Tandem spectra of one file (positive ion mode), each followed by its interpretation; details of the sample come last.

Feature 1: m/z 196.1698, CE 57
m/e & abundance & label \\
196.1699 & 1000 & C12H22NO+ (precursor) \\
95.0856 & 44 & C7H11+ \\
93.0700 & 18 & C7H9+ \\
91.0543 & 14 & C7H7+ \\
84.0808 & 16 & C5H10N+ \\
84.0446 & 43 & C4H6NO+ \\
83.0854 & 17 & C6H11+ \\
81.0700 & 65 & C6H9+ \\
79.0543 & 32 & C6H7+ \\
70.0652 & 16 & C4H8N+ \\
69.0701 & 24 & C5H9+ \\
67.0544 & 71 & C5H7+ \\
56.0497 & 11 & C3H6N+ \\
55.0546 & 67 & C4H7+ \\
C12H22NO+; most likely C12H21NO as [M+H]+. No structure assigned. Estimated probability 0.75. RT = 182 s.
Ranked candidates for C12H21NO [M+H]+: 5-[(E)-oct-1-enyl]pyrrolidin-2-one, CCCCCCC=CC1CCC(=O)N1 (0.16) | not listed (0.84)

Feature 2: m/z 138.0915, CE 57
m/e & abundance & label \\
138.0916 & 1000 & C8H12NO+ (precursor) \\
123.0680 & 10 & C7H9NO+• \\
110.0966 & 20 & C7H12N+ \\
110.0597 & 19 & C6H8NO+ \\
109.0524 & 28 & C6H7NO+• \\
108.0809 & 11 & C7H10N+ \\
96.0810 & 24 & C6H10N+ \\
95.0731 & 54 &  \\
95.0492 & 9 & C6H7O+ \\
94.0652 & 50 & C6H8N+ \\
93.0700 & 12 & C7H9+ \\
80.0495 & 15 & C5H6N+ \\
67.0545 & 22 & C5H7+ \\
55.9347 & 11 &  \\
C8H12NO+; most likely C8H11NO as [M+H]+. No structure assigned. Estimated probability 0.82. RT = 183 s

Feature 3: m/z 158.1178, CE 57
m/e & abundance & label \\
141.0007 & 436 &  \\
112.1123 & 79 & C7H14N+ \\
105.0449 & 370 &  \\
95.0493 & 1000 & C6H7O+ \\
81.0336 & 81 & C5H5O+ \\
77.0387 & 178 & C6H5+ \\
55.0181 & 43 & C3H3O+ \\
53.0389 & 701 & C4H5+ \\
51.0232 & 131 & C4H3+ \\
50.0154 & 55 &  \\
Composition C8H16NO2+; not identified further. Estimated probability 0.98. RT = 182 s

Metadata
Species named by the depositors: Eggerthella lenta
Instrument: Thermo Q Exactive HF hybrid Orbitrap
Sample metadata: time: 44; chromatography: HILIC; ACQUITY UPLC BEH Amide (150 x 2.1mm,1.7um); strain: c
Data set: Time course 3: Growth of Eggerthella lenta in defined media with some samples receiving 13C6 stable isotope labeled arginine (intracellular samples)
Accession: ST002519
